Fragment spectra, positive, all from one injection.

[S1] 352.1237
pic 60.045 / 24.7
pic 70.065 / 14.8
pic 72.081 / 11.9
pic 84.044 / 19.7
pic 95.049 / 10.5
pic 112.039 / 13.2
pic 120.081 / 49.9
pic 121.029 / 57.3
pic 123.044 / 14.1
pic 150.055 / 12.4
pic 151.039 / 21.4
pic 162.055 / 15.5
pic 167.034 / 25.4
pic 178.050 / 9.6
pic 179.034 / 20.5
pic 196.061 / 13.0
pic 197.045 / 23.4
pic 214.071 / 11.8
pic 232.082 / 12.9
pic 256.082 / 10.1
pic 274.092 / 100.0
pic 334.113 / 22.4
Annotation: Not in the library, but it fragments like Aceneuramic acid (CC(=O)NC(C(O)CC(=O)C(=O)O)C(O)C(O)C(O)CO) offset by +42.0106 = +C2H2O. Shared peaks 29, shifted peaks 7. So [M+H]+ of C13H21NO10. Probably an acetyl group added; the site is not known. The scaffold is a hypothesis. Elutes at 102 s.
Assigned peaks: 60.045 C2H6NO+ | 84.044 C4H6NO+ | 95.049 C6H7O+ | 112.039 C5H6NO2+ | 121.029 C7H5O2+ | 123.044 C7H7O2+ | 150.055 C8H8NO2+ | 151.039 C8H7O3+ | 162.055 C9H8NO2+ | 167.034 C8H7O4+ | 178.050 C9H8NO3+ | 179.034 C9H7O4+ | 214.071 C9H12NO5+ | 232.082 C9H14NO6+ | 256.082 C11H14NO6+ (loss of C2H8O4) | 274.092 C11H16NO7+ (loss of C2H6O3) | 334.113 C13H20NO9+ (loss of H2O)

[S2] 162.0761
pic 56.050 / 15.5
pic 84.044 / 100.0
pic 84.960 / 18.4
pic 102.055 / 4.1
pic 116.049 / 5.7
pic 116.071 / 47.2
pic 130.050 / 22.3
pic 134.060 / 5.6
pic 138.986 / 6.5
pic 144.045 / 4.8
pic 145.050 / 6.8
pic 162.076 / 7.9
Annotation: [M+H]+ of C6H11NO4. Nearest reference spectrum Glutamic acid gamma methyl ester, COC(=O)CCC(N)C(=O)O; the fit is partial, so an isomer is as likely. Elutes at 104 s.
Assigned peaks: 56.050 C3H6N+ | 84.044 C4H6NO+ (loss of C2H6O3) | 102.055 C4H8NO2+ (loss of C2H4O2) | 116.071 C5H10NO2+ (loss of CH2O2) | 130.050 C5H8NO3+ (loss of CH4O) | 145.050 C6H9O4+ (loss of NH3) | 162.076 precursor

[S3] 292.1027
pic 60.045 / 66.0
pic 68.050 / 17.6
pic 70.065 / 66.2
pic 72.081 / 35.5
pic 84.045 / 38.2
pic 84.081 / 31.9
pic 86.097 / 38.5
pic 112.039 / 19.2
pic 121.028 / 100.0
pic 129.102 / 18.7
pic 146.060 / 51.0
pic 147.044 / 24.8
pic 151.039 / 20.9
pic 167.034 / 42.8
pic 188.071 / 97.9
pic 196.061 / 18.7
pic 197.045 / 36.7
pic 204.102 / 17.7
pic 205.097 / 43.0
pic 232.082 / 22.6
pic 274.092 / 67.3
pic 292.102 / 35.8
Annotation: Composition C11H18NO8+; not identified further. Elutes at 104 s.
Assigned peaks: 60.045 C2H6NO+ | 68.050 C4H6N+ | 70.065 C4H8N+ | 72.081 C4H10N+ | 84.045 C4H6NO+ | 84.081 C5H10N+ | 86.097 C5H12N+ | 112.039 C5H6NO2+ | 121.028 C7H5O2+ | 146.060 C9H8NO+ | 147.044 C9H7O2+ | 151.039 C8H7O3+ | 167.034 C8H7O4+ | 196.061 C9H10NO4+ (loss of C2H8O4) | 197.045 C9H9O5+ (loss of C2H9NO3) | 232.082 C9H14NO6+ (loss of C2H4O2) | 274.092 C11H16NO7+ (loss of H2O) | 292.102 precursor

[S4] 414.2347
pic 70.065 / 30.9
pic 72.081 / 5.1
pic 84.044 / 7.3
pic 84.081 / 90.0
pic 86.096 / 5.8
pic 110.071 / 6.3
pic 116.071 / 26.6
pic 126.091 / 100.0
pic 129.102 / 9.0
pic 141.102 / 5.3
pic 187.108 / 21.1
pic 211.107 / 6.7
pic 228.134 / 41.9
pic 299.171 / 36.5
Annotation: C18H32N5O6+; most likely C18H31N5O6 as [M+H]+. No structure assigned. Likely class: Polypeptides. Elutes at 106 s.
Assigned peaks: 70.065 C4H8N+ | 72.081 C4H10N+ | 84.044 C4H6NO+ | 84.081 C5H10N+ | 86.096 C5H12N+ | 110.071 C5H8N3+ | 116.071 C5H10NO2+ | 126.091 C7H12NO+ | 129.102 C6H13N2O+ | 141.102 C7H13N2O+ | 187.108 C8H15N2O3+ | 211.107 C10H15N2O3+ | 228.134 C10H18N3O3+ | 299.171 C13H23N4O4+

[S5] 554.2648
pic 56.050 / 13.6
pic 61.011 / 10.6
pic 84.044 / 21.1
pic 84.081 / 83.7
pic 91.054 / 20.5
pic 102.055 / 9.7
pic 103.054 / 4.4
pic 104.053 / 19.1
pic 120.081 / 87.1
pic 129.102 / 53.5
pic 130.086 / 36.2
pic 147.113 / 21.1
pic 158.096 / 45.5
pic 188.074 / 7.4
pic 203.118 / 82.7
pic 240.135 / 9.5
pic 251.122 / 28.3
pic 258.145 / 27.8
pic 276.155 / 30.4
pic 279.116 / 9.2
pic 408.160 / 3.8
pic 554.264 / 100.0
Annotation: C25H40N5O7S+; most likely C25H39N5O7S as [M+H]+. No structure assigned. Likely class: Polypeptides. Elutes at 106 s.
Assigned peaks: 56.050 C3H6N+ | 61.011 C2H5S+ | 84.044 C4H6NO+ | 84.081 C5H10N+ | 91.054 C7H7+ | 102.055 C4H8NO2+ | 103.054 C8H7+ | 104.053 C4H10NS+ | 120.081 C8H10N+ | 129.102 C6H13N2O+ | 130.086 C6H12NO2+ | 147.113 C6H15N2O2+ | 158.096 C11H12N+ | 188.074 C8H14NO2S+ | 203.118 C12H15N2O+ | 240.135 C11H18N3O3+ | 251.122 C13H19N2OS+ | 258.145 C11H20N3O4+ | 276.155 C11H22N3O5+ | 408.160 C19H26N3O5S+ | 554.264 precursor
Chance of each structure for C25H39N5O7S [M+H]+: CSCCC(NC(=O)C(N)Cc1ccccc1)C(=O)NC(CCC(=O)O)C(=O)NC(CCCCN)C(=O)O (in silico): 0.21 | none of these: 0.79

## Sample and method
Organism or sample type: Mus musculus
Acquired on: Q Exactive
Preparation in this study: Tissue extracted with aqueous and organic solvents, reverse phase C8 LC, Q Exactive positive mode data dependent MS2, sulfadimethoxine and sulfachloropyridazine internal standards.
Health: Chagas disease
Setting: ileum
Treatment: Trypanosoma cruzi infection
Method: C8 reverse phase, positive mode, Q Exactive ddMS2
Time: 89 days post infection
Material: small intestine tissue
Distance from anus: 10 cm
Dataset: Mice GIMap Small-Intestine Positive
Repository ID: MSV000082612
